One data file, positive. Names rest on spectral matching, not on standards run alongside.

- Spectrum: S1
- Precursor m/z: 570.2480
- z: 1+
86.097 (17%) C5H12N+
108.044 (16%)
120.081 (21%) C5H11FNO+
136.075 (13%) C8H10NO+
156.010 (29%)
200.141 (17%)
241.100 (13%)
245.165 (78%)
248.124 (18%)
266.138 (100%)
267.143 (16%)
268.083 (22%)
284.080 (16%)
290.142 (13%) C16H19FN2O2+•
300.073 (23%)
332.042 (72%)
390.187 (13%)
392.199 (14%)
434.211 (26%)
456.192 (13%)
468.193 (13%)
516.215 (19%) C27H27FN7O3+ (loss of 3 H2O)
534.229 (34%)
535.227 (17%) C27H31N6O6+ (loss of H2FN)
552.236 (38%) C27H31FN7O5+ (loss of H2O)
553.239 (16%)
568.228 (37%)
570.249 (42%) C27H33FN7O6+ (precursor)
-> Ion C27H33FN7O6+; neutral C27H32FN7O6, RDBE 15; structure open. RT = 3.4 min

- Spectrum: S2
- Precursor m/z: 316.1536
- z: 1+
93.070 (6%)
110.072 (4%)
120.084 (5%)
121.064 (100%) C8H9O+
122.066 (14%)
137.059 (85%) C8H9O2+
138.062 (9%)
147.118 (5%)
159.089 (4%)
-> The ion is C18H22NO4+. Class: Phenols. Confidence 1.00. RT = 3.6 min

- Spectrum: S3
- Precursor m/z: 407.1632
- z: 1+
86.097 (6%) C5H12N+
112.076 (6%) C6H10NO+
124.075 (4%)
151.099 (3%)
156.009 (13%)
159.044 (9%) C10H7O2+
162.067 (4%)
163.022 (3%)
166.086 (3%)
167.017 (4%)
172.007 (6%)
172.053 (4%)
177.036 (6%) C10H9OS+
187.036 (6%)
191.017 (5%)
193.029 (6%)
201.037 (3%)
203.016 (3%)
203.069 (7%) C12H11O3+
205.031 (6%) C11H9O2S+
233.026 (100%) C12H9O3S+
234.030 (13%)
235.038 (9%) C7H11N2O5S+
259.043 (4%)
276.067 (7%) C14H14NO3S+
318.116 (6%) C17H20NO3S+ (loss of C3H7NO2)
322.075 (5%)
407.165 (5%) C20H27N2O5S+ (precursor)
-> Ion C20H27N2O5S+, likely [M+H]+ of C20H26N2O5S; structure open. Class: Carboxylic acids and derivatives. Confidence 0.92. RT = 3.7 min

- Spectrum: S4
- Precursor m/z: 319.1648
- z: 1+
96.082 (2%)
106.064 (8%) C7H8N+
107.072 (2%)
120.083 (2%)
123.044 (2%)
124.076 (3%)
132.080 (5%) C9H10N+
134.060 (19%) C8H8NO+
135.066 (11%) C8H9NO+•
136.073 (4%)
138.089 (3%)
148.075 (100%) C9H10NO+
149.079 (17%)
166.085 (63%) C9H12NO2+
167.089 (5%)
176.070 (20%) C10H10NO2+
177.075 (2%)
178.085 (2%)
190.085 (6%) C11H12NO2+
194.080 (48%) C10H12NO3+
195.084 (5%)
216.102 (5%)
229.131 (2%)
230.118 (3%)
231.147 (3%)
258.112 (9%) C15H16NO3+ (loss of C2H7NO)
259.142 (4%)
273.160 (3%)
-> Ion C17H23N2O4+, likely [M+H]+ of C17H22N2O4; structure open. Confidence 0.87. RT = 3.8 min

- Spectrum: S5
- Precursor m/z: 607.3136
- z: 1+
120.082 (3%)
124.075 (2%)
180.102 (7%) C10H14NO2+
299.140 (4%)
300.147 (2%)
301.158 (2%)
303.173 (2%)
330.158 (5%) C21H20N3O+
331.166 (5%)
341.146 (3%)
343.163 (4%) C19H23N2O4+
346.196 (2%)
348.208 (3%)
358.152 (25%) C22H20N3O2+
359.160 (100%)
360.162 (27%)
361.172 (2%)
421.238 (2%)
454.235 (3%)
464.216 (18%) C26H30N3O5+
465.224 (14%) C28H33O6+
466.228 (7%) C26H32N3O5+
482.230 (35%) C31H32NO4+
483.233 (13%)
484.240 (3%)
589.304 (5%)
590.308 (3%)
607.312 (10%) C33H43N4O7+ (precursor)
-> Ion C33H43N4O7+, likely [M+H]+ of C33H42N4O7; structure open. Class: Tetrapyrroles and derivatives. Confidence 0.92. RT = 3.9 min

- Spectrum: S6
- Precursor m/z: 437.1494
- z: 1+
122.061 (3%)
124.077 (2%)
134.059 (2%)
152.068 (2%)
153.071 (2%)
159.091 (2%)
164.106 (2%)
166.085 (4%)
167.037 (12%) C8H8ClN2+
169.032 (2%)
177.055 (3%)
178.077 (4%)
179.078 (2%)
180.079 (10%) C13H10N+
180.102 (4%)
181.089 (2%)
185.044 (3%) C9H5N4O+
190.065 (3%)
191.076 (2%)
192.078 (10%) C8H15ClNO2+
193.081 (2%)
198.021 (3%)
205.078 (3%)
206.083 (9%)
207.091 (100%) C14H11N2+
208.093 (16%)
235.097 (6%)
289.155 (5%)
-> Tentative: Losartan carboxylic acid (C22H21ClN6O2, [M+H]+), CCCCc1nc(Cl)c(C(=O)O)n1Cc1ccc(-c2ccccc2-c2nn[nH]n2)cc1, or a close isomer. (Benzenoids / Benzene and substituted derivatives). RT = 4.1 min

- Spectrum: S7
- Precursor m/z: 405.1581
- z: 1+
99.042 (3%)
105.070 (3%)
109.064 (4%)
124.075 (14%) C7H10NO+
166.083 (8%)
167.074 (4%)
172.009 (4%)
178.093 (4%)
181.066 (5%)
182.072 (40%) C10H13ClN+
187.109 (5%)
194.096 (4%)
217.041 (100%) C13H10ClO+
218.046 (22%)
219.037 (31%)
219.110 (4%)
220.042 (4%)
227.041 (3%)
243.104 (4%)
251.121 (4%)
285.157 (3%)
301.155 (4%)
343.167 (4%)
-> Ion C21H26ClN2O4+, likely [M+H]+ of C21H25ClN2O4; structure open. Class: Benzene and substituted derivatives. Confidence 0.94. RT = 4.1 min.
Ranked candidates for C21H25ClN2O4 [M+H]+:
O=C(O)COCCN1CCN(C(c2ccc(Cl)cc2)c2cccc(O)c2)CC1 (in silico) (0.14)
O=C(O)COCCN1CCN(C(c2ccccc2)c2ccc(Cl)c(O)c2)CC1 (in silico) (0.08)
none of these (0.78)

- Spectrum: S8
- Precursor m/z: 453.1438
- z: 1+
110.069 (1%)
124.077 (1%)
140.048 (1%)
153.069 (5%) C12H9+
178.077 (7%)
179.081 (3%)
180.080 (22%) C13H10N+
181.083 (3%)
183.032 (2%)
190.065 (18%) C14H8N+
191.071 (5%)
192.068 (4%)
201.042 (3%)
205.075 (2%)
206.084 (13%)
207.091 (100%) C14H11N2+
208.093 (17%)
219.051 (2%)
235.097 (20%)
236.099 (3%)
432.335 (3%)
-> The ion is C22H22ClN6O3+. Confidence 0.93. RT = 4.1 min

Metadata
Organism: Homo sapiens
Mass spectrometer: maXis
Preparation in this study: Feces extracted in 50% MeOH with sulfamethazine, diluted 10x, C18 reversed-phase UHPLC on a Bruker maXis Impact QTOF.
Material: feces
Treatment: no buffer
Clinical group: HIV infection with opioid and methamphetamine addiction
Method: C18 RP-UHPLC, Bruker maXis Impact
Extract: 50% methanol
Project: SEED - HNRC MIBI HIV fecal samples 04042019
